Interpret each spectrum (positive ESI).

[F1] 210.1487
55.018	9	C3H3O+ (loss of C9H17NO)
58.065	7
59.049	4	C3H7O+ (loss of C9H13NO)
71.049	5	C4H7O+ (loss of C8H13NO)
81.070	5	C6H9+ (loss of C6H11NO2)
86.060	11
87.044	4	C4H7O2+ (loss of C8H13N)
88.076	32
89.059	4
91.054	93	C7H7+ (loss of C5H13NO2)
93.070	6	C7H9+ (loss of C5H11NO2)
95.049	6	C6H7O+ (loss of C6H13NO)
95.085	7	C7H11+ (loss of C5H9NO2)
99.044	8	C5H7O2+ (loss of C7H13N)
102.091	33
105.033	26	C7H5O+ (loss of C5H15NO)
107.085	5	C8H11+ (loss of C4H9NO2)
109.065	7	C7H9O+ (loss of C5H11NO)
118.086	11
121.064	6	C8H9O+ (loss of C4H11NO)
123.080	8	C8H11O+ (loss of C4H9NO)
125.060	5	C7H9O2+ (loss of C5H11N)
133.101	6	C10H13+ (loss of C2H7NO2)
135.080	4	C9H11O+ (loss of C3H9NO)
149.060	52
149.096	5	C10H13O+ (loss of C2H7NO)
151.075	10	C9H11O2+ (loss of C3H9N)
151.111	5	C10H15O+ (loss of C2H5NO)
153.090	4	C9H13O2+ (loss of C3H7N)
169.049	10
177.054	9
178.122	8	C11H16NO+ (loss of CH4O)
186.965	21
192.101	4
204.975	4
210.148	100	C12H20NO2+ (precursor)
Interpretation: Composition C12H20NO2+; not identified further. Confidence 1.00. It comes off at 0.9 min.

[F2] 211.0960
58.065	1
71.049	2
85.065	2
91.054	100	C7H7+ (loss of C4H8O4)
92.058	4
93.070	2
95.049	3
95.085	3
99.044	6	C5H7O2+ (loss of C6H8O2)
105.033	5	C7H5O+ (loss of C4H10O3)
106.037	2
107.049	3
107.086	2
109.065	3
111.044	1
111.080	2
120.057	22	C8H8O+•
121.028	2
125.060	2
133.101	2
135.080	4
135.116	2
142.982	6
143.997	2
149.060	8	C9H9O2+ (loss of C2H6O2)
149.096	2
150.063	4
153.091	5	C9H13O2+ (loss of C2H2O2)
155.070	2
163.039	2
163.076	3
167.070	8	C9H11O3+ (loss of C2H4O)
171.099	2
177.091	2
188.987	2
195.101	4
Interpretation: Likely formula C11H14O4 ([M+H]+, ion C11H15O4+). Confidence 1.00. It comes off at 1.5 min.
Structure candidates for C11H14O4 [M+H]+, most likely first: Dimethyl carbate, COC(=O)C1C2C=CC(C2)C1C(=O)OC 17% | none of these 83%

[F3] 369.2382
70.065	1
91.054	43	C7H7+
92.057	2
102.055	11	C4H8NO2+
120.081	3
166.086	1
176.128	7	C8H18NO3+ (loss of C11H15NO2)
194.117	100	C11H16NO2+ (loss of C8H17NO3)
195.121	9
Interpretation: Ion formula probably C19H33N2O5+. Confidence 0.57. It comes off at 0.5 min.

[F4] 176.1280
58.065	24	C3H8N+ (loss of C5H10O3)
62.060	11	C2H8NO+ (loss of C6H10O2)
69.070	7	C5H9+ (loss of C3H9NO3)
70.065	1	C4H8N+ (loss of C4H10O3)
71.049	1	C4H7O+ (loss of C4H11NO2)
73.065	1	C4H9O+ (loss of C4H9NO2)
81.070	1	C6H9+ (loss of C2H9NO3)
84.081	6	C5H10N+ (loss of C3H8O3)
87.019	4
87.044	5	C4H7O2+ (loss of C4H11NO)
89.060	3	C4H9O2+ (loss of C4H9NO)
91.054	25	C7H7+ (loss of CH11NO3)
95.085	2	C7H11+ (loss of CH7NO3)
97.008	3
97.065	20	C6H9O+ (loss of C2H9NO2)
100.112	2	C6H14N+ (loss of C2H4O3)
101.060	2	C5H9O2+ (loss of C3H9NO)
105.029	2
106.992	4
111.080	1	C7H11O+ (loss of CH7NO2)
113.060	2	C6H9O2+ (loss of C2H9NO)
114.128	2	C7H16N+ (loss of CH2O3)
115.075	7	C6H11O2+ (loss of C2H7NO)
123.080	2	C8H11O+ (loss of 2 H2O + NH3)
125.002	14
131.086	1
132.024	1
134.096	3
139.075	1
141.091	16	C8H13O2+ (loss of H2O + NH3)
158.003	4
158.117	3	C8H16NO2+ (loss of H2O)
159.065	2
159.077	3
159.126	3
176.128	100	C8H18NO3+ (precursor)
Interpretation: Composition C8H18NO3+; not identified further. Confidence 0.97. It comes off at 0.5 min.

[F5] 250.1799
58.065	4	C3H8N+ (loss of C12H16O2)
69.070	2
91.054	52	C7H7+ (loss of C8H17NO2)
92.057	2
97.065	1
115.075	3	C6H11O2+ (loss of C9H13N)
136.112	3	C9H14N+ (loss of C6H10O2)
158.117	24	C8H16NO2+ (loss of C7H8)
159.121	1
226.923	1
250.180	100	C15H24NO2+ (precursor)
Interpretation: Likely formula C15H24NO2 ([M]+, ion C15H24NO2+). Likely class: Benzene and substituted derivatives. Confidence 0.90. It comes off at 1.4 min.
Structure candidates for C15H24NO2 [M]+, most likely first: C[N+](C)(CCCCCC(=O)O)Cc1ccccc1 (in silico) 23% | none of these 77%

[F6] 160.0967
55.018	4	C3H3O+ (loss of C4H11NO2)
55.054	5	C4H7+ (loss of C3H7NO3)
67.054	5	C5H7+ (loss of C2H7NO3)
69.070	8	C5H9+ (loss of C2H5NO3)
71.049	12	C4H7O+ (loss of C3H7NO2)
72.081	5
81.070	12	C6H9+ (loss of CH5NO3)
83.049	5	C5H7O+ (loss of C2H7NO2)
95.049	5	C6H7O+ (loss of CH7NO2)
95.085	17
96.081	7
97.065	100	C6H9O+ (loss of CH5NO2)
98.068	11
99.044	9	C5H7O2+ (loss of C2H7NO)
100.076	18
105.070	6
111.044	6	C6H7O2+ (loss of CH7NO)
113.060	17	C6H9O2+ (loss of CH5NO)
113.964	18
114.091	52
115.075	8	C6H11O2+ (loss of CH3NO)
123.080	9
125.060	29	C7H9O2+ (loss of H2O + NH3)
126.043	5
129.054	4	C6H9O3+ (loss of CH5N)
131.974	12
133.065	4
138.034	44
139.051	8
141.055	6
141.091	49
142.086	39
142.095	6
142.122	6
143.070	18	C7H11O3+ (loss of NH3)
160.097	5	C7H14NO3+ (precursor)
Interpretation: Composition C7H14NO3+; not identified further. Confidence 1.00. It comes off at 0.6 min.

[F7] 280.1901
58.065	12	C3H8N+
59.049	3	C3H7O+
71.049	2
81.070	3	C6H9+ (loss of C10H17NO3)
85.065	4	C5H9O+ (loss of C11H17NO2)
86.060	11	C4H8NO+ (loss of C12H18O2)
87.044	16	C4H7O2+ (loss of C12H19NO)
89.060	5
91.054	51	C7H7+ (loss of C9H19NO3)
92.058	3
95.086	3	C7H11+ (loss of C9H15NO3)
97.065	1
99.044	3	C5H7O2+ (loss of C11H19NO)
109.065	1
117.959	3
120.081	3	C8H10N+ (loss of C8H16O3)
125.060	4	C7H9O2+ (loss of C9H17NO)
127.039	2	C6H7O3+ (loss of C10H19N)
127.075	9	C7H11O2+ (loss of C9H15NO)
135.081	1
135.970	1
136.112	7	C9H14N+ (loss of C7H12O3)
143.070	3	C7H11O3+ (loss of C9H15N)
144.102	5	C7H14NO2+ (loss of C9H12O)
145.049	5
149.023	17	C8H5O3+ (loss of C8H21N)
151.075	1
188.092	2
188.128	8	C9H18NO3+ (loss of C7H8)
217.016	1
220.169	5	C14H22NO+ (loss of C2H4O2)
234.952	4
257.968	4
263.091	4
268.069	2
280.191	100	C16H26NO3+ (precursor)
Interpretation: Composition C16H26NO3+; not identified further. Confidence 0.99. It comes off at 0.9 min.

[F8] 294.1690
58.065	11	C3H8N+
69.070	2
81.033	4	C5H5O+
81.070	4	C6H9+
84.045	4	C4H6NO+
87.044	16	C4H7O2+
91.054	100	C7H7+
92.058	6
95.049	2
95.085	4	C7H11+ (loss of C9H13NO4)
97.065	11	C6H9O+ (loss of C10H15NO3)
99.044	2
101.060	5	C5H9O2+ (loss of C11H15NO2)
111.080	2
120.081	20	C8H10N+ (loss of C8H14O4)
123.044	2
123.080	2
136.076	2
136.112	10	C9H14N+ (loss of C7H10O4)
139.076	5	C8H11O2+ (loss of C8H13NO2)
141.055	7	C7H9O3+ (loss of C9H15NO)
141.090	9	C8H13O2+ (loss of C8H11NO2)
158.117	8	C8H16NO2+ (loss of C8H8O2)
159.065	10	C7H11O4+ (loss of C9H13N)
166.086	14	C9H12NO2+ (loss of C7H12O2)
186.113	4
186.149	4	C10H20NO2+ (loss of C6H4O2)
202.107	18	C9H16NO4+ (loss of C7H8)
202.143	7	C10H20NO3+ (loss of C6H4O)
211.075	7
222.149	6	C13H20NO2+ (loss of C3H4O2)
231.015	5
234.186	7
259.116	4
277.121	4
294.170	92	C16H24NO4+ (precursor)
Interpretation: Composition C16H24NO4+; not identified further. Confidence 0.97. It comes off at 1.3 min.

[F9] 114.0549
55.018	3	C3H3O+ (loss of C2H5NO)
55.054	2
57.034	1
58.029	1
58.065	2	C3H8N+ (loss of C2O2)
59.049	4	C3H7O+ (loss of C2HNO)
67.029	2
67.054	3
68.049	30	C4H6N+ (loss of CH2O2)
69.034	18	C4H5O+ (loss of CH3NO)
69.070	19
70.029	3	C3H4NO+ (loss of C2H4O)
70.037	2
70.065	34	C4H8N+ (loss of CO2)
71.049	4	C4H7O+ (loss of HNCO)
71.068	3
72.044	4	C3H6NO+ (loss of C2H2O)
72.081	2
72.937	4
73.065	3
79.054	9
82.029	3	C4H4NO+ (loss of CH4O)
83.049	2
85.065	2
86.060	54	C4H8NO+ (loss of CO)
86.096	1
87.044	9	C4H7O2+ (loss of HCN)
87.063	1
90.948	2
95.049	2
96.044	5	C5H6NO+ (loss of H2O)
96.081	8
97.028	5	C5H5O2+ (loss of NH3)
97.065	7
97.075	1
114.055	100	C5H8NO2+ (precursor)
Interpretation: Composition C5H8NO2+; not identified further. Confidence 1.00. It comes off at 0.4 min.

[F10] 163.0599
55.055	3
57.034	5	C3H5O+ (loss of C3H6O4)
69.034	41	C4H5O+ (loss of C2H6O4)
71.013	3
71.049	11	C4H7O+ (loss of C2H4O4)
73.028	7	C3H5O2+ (loss of C3H6O3)
75.044	3
79.054	3
81.033	5	C5H5O+ (loss of CH6O4)
81.070	3
83.013	16	C4H3O2+ (loss of C2H8O3)
83.049	18	C5H7O+ (loss of CH4O4)
85.028	6	C4H5O2+ (loss of C2H6O3)
87.044	8	C4H7O2+ (loss of C2H4O3)
91.054	3
93.070	5
99.044	46	C5H7O2+ (loss of CH2O2 + H2O)
101.023	3
103.054	5
105.033	81
106.037	3
107.049	6
107.086	6
117.054	100	C5H9O3+ (loss of CH2O2)
118.058	4
119.975	2
121.065	4
121.101	4
127.039	6	C6H7O3+ (loss of 2 H2O)
131.049	18
135.044	3
135.080	5
135.116	2
139.982	2
145.049	3
145.065	4
Interpretation: Composition C6H11O5+; not identified further. Confidence 0.99. It comes off at 0.1 min.

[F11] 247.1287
58.065	16	C3H8N+ (loss of C7H11NO5)
62.060	8	C2H8NO+ (loss of C8H11NO4)
67.054	8	C5H7+ (loss of C5H12N2O5)
69.070	18	C5H9+ (loss of C5H10N2O5)
70.065	7	C4H8N+ (loss of C6H11NO5)
72.081	44	C4H10N+ (loss of C6H9NO5)
84.044	20	C4H6NO+ (loss of C6H13NO4)
84.081	7	C5H10N+ (loss of C5H9NO5)
86.060	5	C4H8NO+ (loss of C6H11NO4)
86.096	6	C5H12N+ (loss of C5H7NO5)
87.044	8	C4H7O2+ (loss of C6H12N2O3)
88.039	6	C3H6NO2+ (loss of C7H13NO3)
91.054	14	C7H7+ (loss of C3H12N2O5)
95.049	11	C6H7O+ (loss of C4H12N2O4)
99.044	6	C5H7O2+ (loss of C5H12N2O3)
102.055	13	C4H8NO2+ (loss of C6H11NO3)
103.039	7	C4H7O3+ (loss of C6H12N2O2)
112.076	100	C6H10NO+ (loss of C4H9NO4)
113.060	10	C6H9O2+ (loss of C4H10N2O3)
118.086	46	C5H12NO2+ (loss of C5H7NO3)
124.087	13
130.050	13	C5H8NO3+ (loss of C5H11NO2)
132.102	7	C6H14NO2+ (loss of C4H5NO3)
138.055	10	C7H8NO2+ (loss of C3H11NO3)
144.997	8
156.102	6	C8H14NO2+ (loss of C2H5NO3)
169.086	54	C9H13O3+ (loss of CH6N2O2)
184.097	21	C9H14NO3+ (loss of CH5NO2)
186.112	20	C9H16NO3+ (loss of CH3NO2)
193.028	6
201.123	6	C9H17N2O3+ (loss of CH2O2)
204.123	10	C9H18NO4+ (loss of HNCO)
212.092	12	C10H14NO4+ (loss of H2O + NH3)
215.089	46
229.119	11	C10H17N2O4+ (loss of H2O)
230.102	17	C10H16NO5+ (loss of NH3)
Interpretation: Likely formula C10H18N2O5 ([M+H]+, ion C10H19N2O5+). Likely class: Carboxylic acids and derivatives. Confidence 0.97. It comes off at 0.5 min.
Structure candidates for C10H18N2O5 [M+H]+, most likely first: gamma-glutamylvaline, CC(C)C(NC(=O)CCC(N)C(=O)O)C(=O)O 10% | none of these 90%

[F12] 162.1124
55.054	7	C4H7+ (loss of C3H9NO3)
56.050	2
58.065	9	C3H8N+ (loss of C4H8O3)
59.049	1
60.081	2
62.060	42	C2H8NO+ (loss of C5H8O2)
70.065	5	C4H8N+ (loss of C3H8O3)
74.060	3	C3H8NO+ (loss of C4H8O2)
83.049	5	C5H7O+ (loss of C2H9NO2)
84.044	4	C4H6NO+ (loss of C3H10O2)
84.960	3
85.028	1
98.060	4	C5H8NO+ (loss of C2H8O2)
100.076	2
101.034	2
101.060	63	C5H9O2+ (loss of C2H7NO)
102.055	7	C4H8NO2+ (loss of C3H8O)
102.063	2
103.039	2
105.033	7
111.023	2
114.956	1
116.070	3	C5H10NO2+ (loss of C2H6O)
116.972	1
117.055	2
117.980	1
119.017	1
120.065	4	C4H10NO3+ (loss of C3H6)
126.055	5
130.050	5
131.049	4
144.065	4
144.102	1
145.110	1
148.018	2
162.112	100	C7H16NO3+ (precursor)
Interpretation: Composition C7H16NO3+; not identified further. Confidence 0.99. It comes off at 0.4 min.

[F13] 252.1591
55.054	1
58.065	8	C3H8N+ (loss of C11H14O3)
59.049	2
69.070	1
71.049	2
81.070	1
84.081	1
85.065	2
87.044	4	C4H7O2+ (loss of C10H15NO)
89.060	6
91.054	61	C7H7+ (loss of C7H15NO3)
92.057	4
95.049	1
95.085	1
99.044	2
101.059	2
102.055	2
103.039	8	C4H7O3+ (loss of C10H15N)
107.049	2
116.071	2
117.054	1
121.086	2
131.070	2
133.086	3
136.112	4	C9H14N+ (loss of C5H8O3)
142.086	2
144.102	4	C7H14NO2+ (loss of C7H8O)
146.117	1
148.976	1
160.096	11	C7H14NO3+ (loss of C7H8)
166.086	1
207.122	1
217.012	1
220.169	2
234.148	1
252.159	100	C14H22NO3+ (precursor)
Interpretation: Composition C14H22NO3+; not identified further. Confidence 0.99. It comes off at 0.6 min.

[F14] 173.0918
58.065	4
67.054	6	C5H7+ (loss of C2H6N2O3)
69.070	24	C5H9+ (loss of C2H4N2O3)
70.065	25	C4H8N+ (loss of C3H5NO3)
71.049	4
84.044	4
84.081	10	C5H10N+ (loss of C2H3NO3)
85.065	3
86.096	13	C5H12N+ (loss of C2HNO3)
95.049	4	C6H7O+ (loss of CH6N2O2)
95.085	4
99.044	5	C5H7O2+ (loss of C2H6N2O)
99.055	4	C4H7N2O+ (loss of C3H6O2)
103.123	4
112.076	100	C6H10NO+ (loss of CH3NO2)
113.023	3
113.060	6	C6H9O2+ (loss of CH4N2O)
113.071	4
113.079	4
113.963	9
114.055	4	C5H8NO2+ (loss of C2H5NO)
126.055	4
127.075	3
128.071	3
129.102	33	C6H13N2O+ (loss of CO2)
130.086	12	C6H12NO2+ (loss of HNCO)
131.053	3
131.930	4
131.974	7
132.102	4
133.007	6
137.060	3
138.055	3
149.940	14
150.014	3
151.018	7
Interpretation: Composition C7H13N2O3+; not identified further. Confidence 0.99. It comes off at 0.4 min.

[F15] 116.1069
55.054	5	C4H7+ (loss of C2H7NO)
58.065	4	C3H8N+ (loss of C3H6O)
68.049	2
70.065	100	C4H8N+ (loss of C2H6O)
71.049	12	C4H7O+ (loss of C2H7N)
71.068	4
72.081	1
73.065	1
74.937	2
83.073	3
98.071	3
98.096	21	C6H12N+ (loss of H2O)
116.107	97	C6H14NO+ (precursor)
Interpretation: Composition C6H14NO+; not identified further. Confidence 1.00. It comes off at 0.3 min.

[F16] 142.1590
55.054	4	C4H7+ (loss of C5H13N)
68.049	2
69.034	3
69.070	4
70.065	4
71.049	4
72.937	4
79.054	2
81.070	3
82.065	4
83.049	15
86.096	34	C5H12N+ (loss of C4H8)
90.948	3
96.044	5
96.081	3
97.028	4
97.065	16
97.101	2
98.060	3
98.068	2
100.076	7
100.112	98	C6H14N+ (loss of C3H6)
101.115	3
101.120	5
113.964	7
114.055	2
114.091	4
115.086	7
118.967	20
120.024	3
124.076	4
125.023	18
125.060	6
125.096	2
131.974	5
142.159	100	C9H20N+ (precursor)
Interpretation: Composition C9H20N+; not identified further. Confidence 0.98. It comes off at 0.4 min.

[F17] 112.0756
53.002	2
55.018	6	C3H3O+ (loss of C3H7N)
55.055	6	C4H7+ (loss of C2H3NO)
56.050	11	C3H6N+ (loss of C3H4O)
57.034	5	C3H5O+ (loss of C3H5N)
57.070	2
65.039	3
67.018	2
67.054	80	C5H7+ (loss of CH3NO)
68.049	8	C4H6N+ (loss of C2H4O)
68.057	2
69.034	50	C4H5O+ (loss of C2H5N)
69.070	61	C5H9+ (loss of HNCO)
70.029	7	C3H4NO+ (loss of C3H6)
70.065	40	C4H8N+ (loss of C2H2O)
71.049	16	C4H7O+ (loss of C2H3N)
83.049	7	C5H7O+ (loss of CH3N)
83.060	3
84.044	4	C4H6NO+ (loss of C2H4)
84.081	60	C5H10N+ (loss of CO)
85.028	4
85.065	11	C5H9O+ (loss of HCN)
85.084	2
88.004	15
89.002	20
93.070	2
94.065	14	C6H8N+ (loss of H2O)
95.013	3
95.049	31	C6H7O+ (loss of NH3)
95.085	2
96.008	3
96.044	7	C5H6NO+ (loss of CH4)
96.080	2
97.009	12
98.007	16
112.076	100	C6H10NO+ (precursor)
Interpretation: Composition C6H10NO+; not identified further. Confidence 0.99. It comes off at 0.5 min.

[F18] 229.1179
55.054	3
61.040	10
70.065	7	C4H8N+ (loss of C6H9NO4)
72.081	65	C4H10N+ (loss of C6H7NO4)
81.070	6	C6H9+ (loss of C4H8N2O4)
84.044	58	C4H6NO+ (loss of C6H11NO3)
85.065	4	C5H9O+ (loss of C5H8N2O3)
86.096	9	C5H12N+ (loss of C5H5NO4)
90.091	7	C4H12NO+ (loss of C6H5NO3)
91.054	15	C7H7+ (loss of C3H10N2O4)
95.085	6	C7H11+ (loss of C3H6N2O4)
102.055	5	C4H8NO2+ (loss of C6H9NO2)
105.070	4	C8H9+ (loss of C2H8N2O4)
109.065	5	C7H9O+ (loss of C3H8N2O3)
109.101	4
116.071	14	C5H10NO2+ (loss of C5H7NO2)
118.086	57	C5H12NO2+ (loss of C5H5NO2)
123.080	8	C8H11O+ (loss of C2H6N2O3)
125.060	9	C7H9O2+ (loss of C3H8N2O2)
130.123	11	C7H16NO+ (loss of C3HNO3)
133.064	4	C9H9O+ (loss of CH8N2O3)
138.091	7	C8H12NO+ (loss of C2H5NO3)
150.091	6	C9H12NO+ (loss of CH5NO3)
151.075	33	C9H11O2+ (loss of CH6N2O2)
155.118	6	C8H15N2O+ (loss of C2H2O3)
164.984	4
167.070	5	C9H11O3+ (loss of CH6N2O)
168.101	9	C9H14NO2+ (loss of CH3NO2)
169.086	65	C9H13O3+ (loss of CH4N2O)
183.067	4
183.113	100	C9H15N2O2+ (loss of CH2O2)
184.116	5
186.112	4
211.108	5	C10H15N2O3+ (loss of H2O)
212.091	5	C10H14NO4+ (loss of NH3)
229.121	20
Interpretation: Composition C10H17N2O4+; not identified further. Likely class: Carboxylic acids and derivatives. Confidence 1.00. It comes off at 0.8 min.

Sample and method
Source given for the study: built environment
MS platform: Q Exactive
Preparation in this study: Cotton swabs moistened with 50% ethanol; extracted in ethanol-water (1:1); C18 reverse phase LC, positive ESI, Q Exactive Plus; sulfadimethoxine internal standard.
Method: C18 positive ESI Q Exactive Plus
Setting: research building
Extract: 50% ethanol
Material: metal surface swab
Surface location: door_handle_lab
Title: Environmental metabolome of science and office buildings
